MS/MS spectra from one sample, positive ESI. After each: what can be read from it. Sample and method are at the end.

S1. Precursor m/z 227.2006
81.070 / 256 [C6H9+],
83.086 / 268 [C6H11+],
85.065 / 167 [C5H9O+],
90.977 / 182,
93.070 / 129 [C7H9+],
95.086 / 953 [C7H11+],
97.102 / 114 [C7H13+],
99.081 / 116 [C6H11O+],
107.086 / 383 [C8H11+],
109.102 / 999 [C8H13+],
121.101 / 601 [C9H13+],
123.117 / 440 [C9H15+],
127.112 / 87 [C8H15O+],
135.117 / 511,
149.133 / 558 [C11H17+ (loss of C3H10O2)],
151.148 / 874 [C11H19+ (loss of C3H8O2)],
186.185 / 114,
191.179 / 633 [C14H23+ (loss of 2 H2O)]
What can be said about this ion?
Composition C14H27O2+; not identified further. Elutes at 581 s.

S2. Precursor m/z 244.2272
81.071 / 103 [C6H9+],
83.086 / 128 [C6H11+],
85.065 / 101 [C5H9O+],
95.086 / 451 [C7H11+],
97.102 / 70 [C7H13+],
99.081 / 96 [C6H11O+],
107.086 / 168 [C8H11+],
109.102 / 460 [C8H13+],
121.101 / 339 [C9H13+],
123.117 / 285 [C9H15+],
127.112 / 96 [C8H15O+],
135.117 / 325,
139.112 / 52,
149.133 / 364 [C11H17+ (loss of C3H13NO2)],
151.148 / 637 [C11H19+ (loss of C3H11NO2)],
191.180 / 999 [C14H23+ (loss of 2 H2O + NH3)],
209.190 / 83 [C14H25O+ (loss of H2O + NH3)],
227.201 / 667 [C14H27O2+ (loss of NH3)]
What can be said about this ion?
Composition C14H30NO2+; not identified further. Elutes at 582 s.

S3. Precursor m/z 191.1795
81.071 / 54 [C6H9+],
83.086 / 233 [C6H11+],
91.055 / 32,
93.070 / 150 [C7H9+ (loss of C7H14)],
95.086 / 368 [C7H11+ (loss of C7H12)],
97.102 / 105 [C7H13+ (loss of C7H10)],
105.070 / 63 [C8H9+ (loss of C6H14)],
107.086 / 503 [C8H11+ (loss of C6H12)],
109.102 / 351 [C8H13+ (loss of C6H10)],
121.101 / 729 [C9H13+ (loss of C5H10)],
123.117 / 66 [C9H15+ (loss of C5H8)],
135.117 / 999 [C10H15+ (loss of C4H8)],
148.035 / 31,
149.132 / 246 [C11H17+ (loss of C3H6)],
163.058 / 88,
173.133 / 43,
191.179 / 962 [C14H23+ precursor]
Best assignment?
Composition C14H23+; not identified further. Elutes at 582 s.

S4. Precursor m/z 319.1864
81.071 / 110 [C6H9+],
82.078 / 47,
83.050 / 349 [C5H7O+],
83.086 / 114 [C6H11+],
84.045 / 837 [C4H6NO+],
85.065 / 68 [C5H9O+],
86.061 / 270 [C4H8NO+],
97.102 / 54 [C7H13+],
107.086 / 272 [C8H11+],
112.089 / 89,
115.039 / 132 [C5H7O3+],
122.109 / 367,
123.117 / 999 [C9H15+],
124.076 / 58 [C7H10NO+],
125.096 / 582 [C8H13O+],
139.112 / 83 [C9H15O+],
140.120 / 141,
170.118 / 270 [C9H16NO2+]
What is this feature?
Best ion formula, uncertain: C14H27N2O6+. Another ion of the same compound would help confirm this. Elutes at 583 s.

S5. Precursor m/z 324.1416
81.071 / 143 [C6H9+],
95.086 / 29,
115.039 / 107 [C5H7O3+],
123.117 / 522 [C9H15+],
133.050 / 33,
155.031 / 999 [C5H8NaO4+],
255.159 / 20,
277.141 / 767,
279.120 / 62 [C13H20NaO5+ (loss of CH3NO)],
324.142 / 387 [C14H23NNaO6+ precursor]
What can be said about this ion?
Likely formula C14H23NO6 ([M+Na]+, ion C14H23NNaO6+). Elutes at 584 s.

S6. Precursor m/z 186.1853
84.960 / 40,
87.032 / 33,
116.107 / 332 [C6H14NO+ (loss of C5H10)],
117.872 / 38,
186.186 / 999 [C11H24NO+ precursor]
Which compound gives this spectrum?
Likely formula C11H23NO ([M+H]+, ion C11H24NO+). Elutes at 585 s.

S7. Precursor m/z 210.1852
83.086 / 171 [C6H11+],
128.107 / 652 [C7H14NO+ (loss of C6H10)],
210.185 / 999 [C13H24NO+ precursor]
Which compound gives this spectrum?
Likely formula C13H23NO ([M+H]+, ion C13H24NO+). Elutes at 587 s.
Structure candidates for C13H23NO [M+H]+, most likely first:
N,N-dicyclohexylformamide, O=CN(C1CCCCC1)C1CCCCC1 40%
N-cyclohexylcyclohexanecarboxamide, O=C(NC1CCCCC1)C1CCCCC1 7%
not listed 53%

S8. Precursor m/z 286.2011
109.102 / 89 [C8H13+],
135.081 / 78 [C9H11O+],
137.096 / 60 [C9H13O+],
139.075 / 64 [C8H11O2+],
149.133 / 60 [C11H17+],
151.148 / 60 [C11H19+],
167.143 / 44 [C11H19O+],
175.148 / 30,
191.143 / 51 [C13H19O+ (loss of C2H9NO3)],
193.159 / 79 [C13H21O+ (loss of C2H7NO3)],
195.101 / 26,
195.138 / 999 [C12H19O2+ (loss of C3H9NO2)],
237.148 / 60 [C14H21O3+ (loss of CH7NO)],
269.175 / 826 [C15H25O4+ (loss of NH3)]
Best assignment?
Composition C15H28NO4+; not identified further. Elutes at 588 s.

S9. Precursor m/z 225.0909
81.070 / 24,
95.086 / 33,
105.034 / 318 [C7H5O+],
107.086 / 30,
109.102 / 34,
121.101 / 27,
149.133 / 59,
165.070 / 334 [C13H9+ (loss of C2H4O2)],
189.164 / 32,
192.094 / 23,
197.096 / 999 [C14H13O+ (loss of CO)],
207.117 / 83,
207.175 / 20,
225.091 / 271 [C15H13O2+ precursor]
What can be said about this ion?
Composition C15H13O2+; not identified further. Elutes at 588 s.

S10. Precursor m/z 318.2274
83.086 / 24,
95.086 / 93 [C7H11+],
109.102 / 26,
111.117 / 167 [C8H15+],
113.096 / 39,
151.148 / 108 [C11H19+],
169.159 / 999 [C11H21O+],
181.159 / 31
Annotation?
Likely formula C16H28O5 ([M+NH4]+, ion C16H32NO5+). Elutes at 594 s.

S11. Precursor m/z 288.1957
95.086 / 25,
104.050 / 37,
106.087 / 39,
107.086 / 32,
109.102 / 48 [C8H13+],
111.081 / 22,
113.060 / 64 [C6H9O2+],
122.060 / 51 [C7H8NO+],
125.097 / 61 [C8H13O+],
141.091 / 36,
149.133 / 49 [C11H17+],
167.143 / 999 [C11H19O+],
184.112 / 23,
185.154 / 92 [C11H21O2+],
200.143 / 55 [C14H18N+ (loss of C4H8O2)],
214.158 / 50,
242.190 / 312 [C17H24N+ (loss of CH2O2)],
260.201 / 228 [C17H26NO+ (loss of CO)]
Annotation?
Composition C18H26NO2+; not identified further. Elutes at 595 s.

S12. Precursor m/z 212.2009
83.050 / 554 [C5H7O+],
86.061 / 11,
88.953 / 14,
91.055 / 25 [C7H7+],
92.058 / 16,
120.081 / 87,
130.159 / 460 [C8H20N+ (loss of C5H6O)],
156.138 / 29 [C9H18NO+ (loss of C4H8)],
195.101 / 17,
212.201 / 999 [C13H26NO+ precursor]
What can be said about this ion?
Likely formula C13H25NO ([M+H]+, ion C13H26NO+). Likely class: Fatty Acyls. Elutes at 598 s.
Structure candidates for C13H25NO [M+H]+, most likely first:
CCCCCCCCNC(=O)C=C(C)C (in silico) 19%
N,N-dibutyl-3-methylbut-2-enamide, CCCCN(CCCC)C(=O)C=C(C)C 3%
not listed 78%

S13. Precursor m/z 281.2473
81.071 / 674 [C6H9+],
83.086 / 308 [C6H11+],
85.065 / 311 [C5H9O+],
89.024 / 633,
90.027 / 178,
93.070 / 172 [C7H9+],
95.086 / 999 [C7H11+],
97.102 / 185 [C7H13+],
107.086 / 228 [C8H11+],
109.102 / 613 [C8H13+],
121.102 / 296 [C9H13+],
123.081 / 154 [C8H11O+],
123.117 / 179 [C9H15+],
125.096 / 166 [C8H13O+],
135.117 / 228 [C10H15+],
147.117 / 214 [C11H15+],
263.237 / 169 [C18H31O+ (loss of H2O)],
281.248 / 425 [C18H33O2+ precursor]
Best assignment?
Composition C18H33O2+; not identified further. Elutes at 599 s.

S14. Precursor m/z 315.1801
121.065 / 55 [C8H9O+],
121.101 / 88 [C9H13+],
135.117 / 171 [C10H15+],
145.101 / 53 [C11H13+],
149.096 / 33,
163.112 / 332 [C11H15O+],
165.091 / 29,
173.096 / 39,
191.107 / 322,
195.138 / 79 [C12H19O2+],
205.122 / 119 [C13H17O2+],
219.102 / 143 [C13H15O3+ (loss of C3H12O3)],
223.133 / 999 [C13H19O3+ (loss of C3H8O3)],
251.128 / 178 [C14H19O4+ (loss of C2H8O2)],
283.154 / 106 [C15H23O5+ (loss of CH4O)],
315.180 / 25 [C16H27O6+ precursor]
What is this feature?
Likely formula C16H26O6 ([M+H]+, ion C16H27O6+). Elutes at 600 s.

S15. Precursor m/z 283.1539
83.050 / 79 [C5H7O+],
105.070 / 59 [C8H9+],
107.086 / 57 [C8H11+],
121.065 / 317 [C8H9O+],
121.101 / 246 [C9H13+],
135.117 / 188 [C10H15+],
145.101 / 318 [C11H13+],
149.096 / 97 [C10H13O+],
163.112 / 999 [C11H15O+],
173.096 / 141 [C12H13O+],
177.091 / 110 [C11H13O2+],
191.107 / 905 [C12H15O2+ (loss of C3H8O3)],
195.138 / 73 [C12H19O2+ (loss of C3H4O3)],
205.122 / 504 [C13H17O2+ (loss of C2H6O3)],
219.102 / 703 [C13H15O3+ (loss of C2H8O2)],
223.133 / 939 [C13H19O3+ (loss of C2H4O2)],
233.117 / 52 [C14H17O3+ (loss of CH6O2)],
251.128 / 466 [C14H19O4+ (loss of CH4O)]
What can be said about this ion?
Likely formula C15H22O5 ([M+H]+, ion C15H23O5+). Elutes at 600 s.

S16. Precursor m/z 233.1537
77.039 / 40 [C6H5+],
81.034 / 44 [C5H5O+],
95.050 / 313 [C6H7O+],
103.055 / 57 [C8H7+],
105.045 / 85,
105.070 / 26,
131.085 / 36,
145.065 / 61 [C10H9O+ (loss of C5H12O)],
145.101 / 28,
155.061 / 27,
159.081 / 36,
175.147 / 29,
187.148 / 269 [C14H19+ (loss of CH2O2)],
191.107 / 45 [C12H15O2+ (loss of C3H6)],
204.092 / 25,
215.143 / 999 [C15H19O+ (loss of H2O)],
216.081 / 48,
233.154 / 644 [C15H21O2+ precursor]
Annotation?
Composition C15H21O2+; not identified further. Elutes at 602 s.

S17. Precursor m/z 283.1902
95.086 / 61 [C7H11+],
107.086 / 32,
109.101 / 193 [C8H13+],
111.081 / 35,
125.096 / 51 [C8H13O+],
135.080 / 110 [C9H11O+],
137.096 / 77 [C9H13O+],
139.075 / 119 [C8H11O2+],
149.132 / 140 [C11H17+],
151.148 / 123 [C11H19+],
153.091 / 27,
167.143 / 96 [C11H19O+],
175.148 / 34,
191.143 / 57 [C13H19O+ (loss of C3H8O3)],
193.159 / 67 [C13H21O+ (loss of C3H6O3)],
195.138 / 999 [C12H19O2+ (loss of C4H8O2)],
237.148 / 40,
283.190 / 119 [C16H27O4+ precursor]
Identity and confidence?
Likely formula C16H26O4 ([M+H]+, ion C16H27O4+). Elutes at 604 s.

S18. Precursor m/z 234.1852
104.050 / 15,
105.034 / 737 [C7H5O+],
108.081 / 18,
120.081 / 96 [C8H10N+],
122.060 / 20,
178.122 / 59 [C11H16NO+ (loss of C4H8)],
188.152 / 16,
216.147 / 44,
217.107 / 19,
234.185 / 999 [C15H24NO+ precursor]
Which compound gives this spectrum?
Likely formula C15H23NO ([M+H]+, ion C15H24NO+). Likely class: Benzene and substituted derivatives. Elutes at 605 s.
Structure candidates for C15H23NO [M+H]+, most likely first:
N,N-dibutylbenzamide, CCCCN(CCCC)C(=O)c1ccccc1 15%
N-octylbenzamide, CCCCCCCCNC(=O)c1ccccc1 4%
not listed 81%

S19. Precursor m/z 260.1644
94.066 / 432 [C6H8N+],
111.044 / 999 [C6H7O2+],
146.060 / 150 [C9H8NO+],
158.096 / 53 [C11H12N+],
186.091 / 141 [C12H12NO+ (loss of C4H10O)],
204.102 / 171 [C12H14NO2+ (loss of C4H8)],
260.164 / 186 [C16H22NO2+ precursor]
Annotation?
Composition C16H22NO2+; not identified further. Elutes at 606 s.

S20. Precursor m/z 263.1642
91.055 / 28,
93.070 / 54 [C7H9+],
95.086 / 37,
105.034 / 231 [C7H5O+],
129.070 / 37,
131.086 / 26,
139.075 / 134 [C8H11O2+],
143.086 / 70 [C11H11+],
171.117 / 999 [C13H15+ (loss of C3H8O3)],
181.101 / 115 [C14H13+ (loss of C2H10O3)],
189.127 / 99 [C13H17O+ (loss of C3H6O2)],
199.112 / 143 [C14H15O+ (loss of C2H8O2)],
217.122 / 60 [C14H17O2+ (loss of C2H6O)],
263.163 / 40 [C16H23O3+ precursor]
Annotation?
Composition C16H23O3+; not identified further. Elutes at 609 s.

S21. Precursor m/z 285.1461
80.948 / 107,
81.071 / 168 [C6H9+],
83.086 / 102 [C6H11+],
85.102 / 92 [C6H13+],
95.086 / 206 [C7H11+],
97.102 / 147 [C7H13+],
109.101 / 167 [C8H13+],
111.117 / 82 [C8H15+],
113.024 / 312 [C5H5O3+],
113.096 / 114 [C7H13O+],
114.027 / 160,
127.112 / 143 [C8H15O+],
147.116 / 80 [C11H15+],
217.195 / 157,
235.206 / 100,
240.232 / 143,
271.227 / 155,
285.146 / 999 [C16H22NaO3+ precursor]
What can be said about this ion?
Likely formula C16H22O3 ([M+Na]+, ion C16H22NaO3+). Another ion of the same compound would help confirm this. Elutes at 609 s.

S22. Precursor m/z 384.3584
85.076 / 24,
86.061 / 223 [C4H8NO+],
282.279 / 999 [C18H36NO+],
299.306 / 21,
366.348 / 58 [C22H44N3O+ (loss of H2O)],
367.334 / 39,
384.359 / 349 [C22H46N3O2+ precursor]
Annotation?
Likely formula C22H45N3O2 ([M+H]+, ion C22H46N3O2+). Elutes at 611 s.
Structure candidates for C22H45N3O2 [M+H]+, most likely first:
CCCCCCCCCCCCCCCC(=O)NCCNCCNC(C)=O (in silico) 23%
not listed 77%

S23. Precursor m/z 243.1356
79.055 / 56 [C6H7+],
81.071 / 544 [C6H9+],
83.086 / 183 [C6H11+],
95.086 / 367 [C7H11+],
109.065 / 303 [C7H9O+],
109.102 / 220 [C8H13+],
113.060 / 272 [C6H9O2+],
123.044 / 559 [C7H7O2+],
123.117 / 101 [C9H15+],
127.076 / 617 [C7H11O2+],
130.159 / 79,
141.091 / 485 [C8H13O2+],
165.164 / 110,
175.149 / 101 [C13H19+ (loss of CHNaO2)],
183.138 / 84 [C11H19O2+ (loss of C3HNa)],
187.097 / 92,
229.180 / 298,
243.137 / 999 [C14H20NaO2+ precursor]
Best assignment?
Composition C14H20NaO2+; not identified further. Another ion of the same compound would help confirm this. Elutes at 612 s.

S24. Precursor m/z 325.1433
145.028 / 22,
167.085 / 380 [C13H11+],
178.077 / 46,
179.085 / 66 [C14H11+],
181.065 / 21,
195.080 / 421 [C14H11O+],
205.063 / 43,
223.075 / 999 [C15H11O2+],
233.059 / 209,
251.070 / 960,
279.101 / 130
What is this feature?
Likely formula C20H20O4 ([M+H]+, ion C20H21O4+). Elutes at 613 s.

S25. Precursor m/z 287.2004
85.065 / 999 [C5H9O+],
143.086 / 29,
157.101 / 31,
159.117 / 27,
167.085 / 42,
169.101 / 247 [C13H13+],
175.016 / 190,
181.101 / 28,
183.118 / 53 [C14H15+],
185.132 / 40 [C14H17+],
199.148 / 27,
209.133 / 336 [C16H17+ (loss of C3H10O2)],
211.148 / 240 [C16H19+ (loss of C3H8O2)],
225.164 / 111 [C17H21+ (loss of C2H6O2)],
227.144 / 53 [C16H19O+ (loss of C3H8O)],
227.179 / 62 [C17H23+ (loss of C2H4O2)],
251.180 / 404 [C19H23+ (loss of 2 H2O)],
269.190 / 229 [C19H25O+ (loss of H2O)]
What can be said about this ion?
Composition C19H27O2+; not identified further. Elutes at 614 s.

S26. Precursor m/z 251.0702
82.990 / 83,
95.086 / 65,
105.034 / 52 [C7H5O+],
109.101 / 52,
152.063 / 68,
153.070 / 67 [C12H9+ (loss of C4H2O3)],
165.070 / 75 [C13H9+ (loss of C3H2O3)],
167.086 / 999 [C13H11+ (loss of C3O3)],
177.070 / 91 [C14H9+ (loss of C2H2O3)],
178.078 / 191 [C14H10+•],
179.085 / 143 [C14H11+ (loss of C2O3)],
181.065 / 92 [C13H9O+ (loss of C3H2O2)],
195.081 / 766 [C14H11O+ (loss of C2O2)],
205.063 / 140,
223.075 / 942 [C15H11O2+ (loss of CO)],
233.060 / 209 [C16H9O2+ (loss of H2O)],
233.190 / 70,
251.070 / 170 [C16H11O3+ precursor]
What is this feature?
Composition C16H11O3+; not identified further. Elutes at 615 s.

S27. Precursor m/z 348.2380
81.071 / 257 [C6H9+],
95.086 / 999 [C7H11+],
109.102 / 325 [C8H13+],
113.060 / 23,
127.075 / 23,
151.148 / 818 [C11H19+],
211.169 / 119 [C13H23O2+],
267.196 / 29,
271.190 / 132 [C15H27O4+ (loss of C2H7NO2)]
Identity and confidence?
Composition C17H34NO6+; not identified further. Elutes at 616 s.

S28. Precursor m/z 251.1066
105.034 / 82 [C7H5O+],
129.070 / 121 [C10H9+],
153.070 / 81 [C12H9+ (loss of C5H6O2)],
167.086 / 999 [C13H11+ (loss of C4H4O2)],
177.070 / 77 [C14H9+ (loss of C3H6O2)],
178.078 / 333 [C14H10+•],
179.086 / 745 [C14H11+ (loss of C3H4O2)],
181.065 / 77 [C13H9O+ (loss of C4H6O)],
194.073 / 85,
194.125 / 116,
195.080 / 694 [C14H11O+ (loss of C3H4O)],
195.129 / 191,
205.064 / 943 [C15H9O+ (loss of C2H6O)],
208.108 / 104,
223.075 / 861 [C15H11O2+ (loss of C2H4)],
233.060 / 109,
233.190 / 82,
251.107 / 207 [C17H15O2+ precursor]
What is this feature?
Composition C17H15O2+; not identified further. Elutes at 618 s.

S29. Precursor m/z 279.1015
81.070 / 27,
105.034 / 28,
145.029 / 31,
149.023 / 438 [C8H5O3+],
152.062 / 32,
153.071 / 39,
165.071 / 39,
167.086 / 568 [C13H11+],
177.071 / 36,
178.078 / 99,
179.085 / 232 [C14H11+],
181.064 / 55 [C13H9O+ (loss of C5H6O2)],
195.081 / 528 [C14H11O+ (loss of C4H4O2)],
205.065 / 167 [C15H9O+ (loss of C3H6O2)],
205.159 / 88,
223.075 / 999 [C15H11O2+ (loss of C3H4O)],
233.060 / 274 [C16H9O2+ (loss of C2H6O)],
251.070 / 551 [C16H11O3+ (loss of C2H4)]
Identity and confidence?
Composition C18H15O3+; not identified further. Elutes at 618 s.

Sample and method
Source given for the study: environmental samples
Mass spectrometer: Q Exactive
Setting: surface seawater, pier
Material: seawater dissolved organic matter
Method: acidic mobile phase
Project: 2D-DOM I
Repository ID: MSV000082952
